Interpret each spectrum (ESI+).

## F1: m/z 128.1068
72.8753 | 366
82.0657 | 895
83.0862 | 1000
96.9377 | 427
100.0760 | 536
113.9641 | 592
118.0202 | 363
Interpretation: The ion is C7H14NO+. Confidence 1.00. Retention 19.8 min. Energy setting: 30.
Candidates for C7H13NO [M+H]+, with the chance of each: N-Cyclohexylformamide, O=CNC1CCCCC1, p=31%; something else, p=69%

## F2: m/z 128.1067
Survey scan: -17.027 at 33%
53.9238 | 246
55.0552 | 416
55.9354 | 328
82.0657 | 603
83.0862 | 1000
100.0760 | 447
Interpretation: The ion is C7H14NO+. Confidence 1.00. Retention 20.9 min. Energy setting: 30.
Candidates for C7H13NO [M+H]+, with the chance of each: N-Cyclohexylformamide, O=CNC1CCCCC1, p=21%; something else, p=79%

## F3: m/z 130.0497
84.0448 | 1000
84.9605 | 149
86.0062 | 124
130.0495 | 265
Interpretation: The ion is C5H8NO3+. Likely class: Carboxylic acids and derivatives. Confidence 0.99. Retention 21.2 min. Energy setting: 30.
Candidates, with the chance of each: glutamic acid, NC(CCC(=O)O)C(=O)O as [M+H-H2O]+, p=30%; Pyroglutamic acid, O=C1CCC(C(=O)O)N1 as [M+H]+, p=18%; 4-hydroxy-2,3-dihydro-1H-pyrrole-2-carboxylic acid, O=C(O)C1CC(O)=CN1 as [M+H]+, p=6%; 1-formylazetidine-2-carboxylic acid, O=CN1CCC1C(=O)O as [M+H]+, p=3%; something else, p=43%

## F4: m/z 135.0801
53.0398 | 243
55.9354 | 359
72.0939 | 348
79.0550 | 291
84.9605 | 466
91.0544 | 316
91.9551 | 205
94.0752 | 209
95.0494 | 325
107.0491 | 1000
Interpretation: The ion is C9H11O+. Confidence 1.00. Retention 22.1 min. Energy setting: 30.

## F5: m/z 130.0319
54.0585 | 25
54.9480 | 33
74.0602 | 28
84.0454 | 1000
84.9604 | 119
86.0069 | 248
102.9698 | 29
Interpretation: The ion is C5H8NOS+. Possibly formed in the source. Confidence 1.00. Retention 22.9 min. Energy setting: 30.

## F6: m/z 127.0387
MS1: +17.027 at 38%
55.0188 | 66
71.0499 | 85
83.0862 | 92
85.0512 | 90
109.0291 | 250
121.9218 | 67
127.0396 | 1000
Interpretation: The ion is C6H7O3+. Confidence 1.00. Retention 24.1 min. Energy setting: 30.

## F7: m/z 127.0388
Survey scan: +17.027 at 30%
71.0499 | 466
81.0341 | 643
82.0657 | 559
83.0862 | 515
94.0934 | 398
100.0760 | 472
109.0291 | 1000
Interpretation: The ion is C6H7O3+. Confidence 0.97. Retention 27.1 min. Energy setting: 30.

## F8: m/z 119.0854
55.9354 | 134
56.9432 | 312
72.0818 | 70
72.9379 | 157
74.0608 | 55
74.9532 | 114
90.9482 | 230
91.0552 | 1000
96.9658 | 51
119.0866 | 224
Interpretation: The ion is C9H11+. Possibly formed in the source. Confidence 0.97. Retention 27.5 min. Energy setting: 30.

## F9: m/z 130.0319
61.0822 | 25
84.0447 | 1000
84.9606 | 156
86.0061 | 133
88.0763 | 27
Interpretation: The ion is C5H8NOS+. Possibly formed in the source. Confidence 1.00. Retention 29.9 min. Energy setting: 30.

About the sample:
Organism: Homo sapiens
Acquired on: Agilent 6545 QTOF
Preparation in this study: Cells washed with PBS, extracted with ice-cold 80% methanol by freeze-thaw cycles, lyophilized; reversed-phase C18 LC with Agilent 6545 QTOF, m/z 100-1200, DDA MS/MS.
Run details: strain: MDA-MB-231; extract: 80% methanol; genotype: control (empty vector); material: breast cancer cells; chromatography: Reversed phase; Agilent InfityLab Poroshell 120 SB-C18 (100 x 2.1mm, 2.7um)
Dataset: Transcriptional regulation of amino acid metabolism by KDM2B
